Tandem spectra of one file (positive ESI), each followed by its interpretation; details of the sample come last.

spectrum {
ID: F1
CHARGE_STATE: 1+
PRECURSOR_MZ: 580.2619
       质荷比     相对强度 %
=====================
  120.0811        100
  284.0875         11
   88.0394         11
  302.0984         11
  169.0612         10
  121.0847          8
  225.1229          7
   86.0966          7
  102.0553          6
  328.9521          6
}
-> Peaks explained: 284.0875 C11H14N3O6+, 120.0811 C8H10N+. C26H38N5O10+; most likely C26H37N5O10 as [M+H]+. No structure assigned. Likely class: Polypeptides. Estimated probability 0.95. tR 2.8 min.
Ranked candidates for C26H37N5O10 [M+H]+: 0.06 CC(C)CC(NC(=O)C(Cc1ccccc1)NC(=O)C(CC(=O)O)NC(=O)CNC(=O)C(N)CCC(=O)O)C(=O)O (in silico); 0.04 CCC(C)C(NC(=O)C(Cc1ccccc1)NC(=O)C(CC(=O)O)NC(=O)CNC(=O)C(N)CCC(=O)O)C(=O)O (in silico); 0.90 none of these

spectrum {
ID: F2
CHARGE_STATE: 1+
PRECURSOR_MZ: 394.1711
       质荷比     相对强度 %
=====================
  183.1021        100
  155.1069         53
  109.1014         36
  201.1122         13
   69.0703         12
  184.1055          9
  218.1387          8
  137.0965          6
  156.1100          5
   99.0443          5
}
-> C16H28NO10+; most likely C16H24O10 as [M+NH4]+. No structure assigned. Estimated probability 0.94. tR 3.0 min.

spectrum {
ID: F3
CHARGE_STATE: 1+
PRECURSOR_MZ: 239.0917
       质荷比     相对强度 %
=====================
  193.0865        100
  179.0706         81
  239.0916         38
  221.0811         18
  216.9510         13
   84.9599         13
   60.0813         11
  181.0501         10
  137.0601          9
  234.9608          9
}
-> C12H15O5+; most likely C12H14O5 as [M+H]+. No structure assigned. Estimated probability 0.94. tR 2.9 min.
Ranked candidates for C12H14O5 [M+H]+: 0.18 3-carboxy-4-methyl-5-propylene-2-furanpropanoic acid, CC=Cc1oc(CCC(=O)O)c(C(=O)O)c1C; 0.14 3,4-dimethyl-5-carboxyethyl-2-furanacrylic acid, Cc1c(C=CC(=O)O)oc(CCC(=O)O)c1C; 0.04 CC1=CC(=O)C(CC(=O)O)(CC(=O)O)C(C)=C1; 0.03 CC1=CC=C(C)C(CC(=O)O)(CC(=O)O)C1=O; 0.61 none of these

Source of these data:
Organism or sample type: Homo sapiens
Instrument: Q Exactive
Study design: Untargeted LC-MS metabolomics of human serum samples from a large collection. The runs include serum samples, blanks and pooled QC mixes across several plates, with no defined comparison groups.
Material: serum
Project: U19 T1000 Serum Untargeted Metabolomics
Keywords: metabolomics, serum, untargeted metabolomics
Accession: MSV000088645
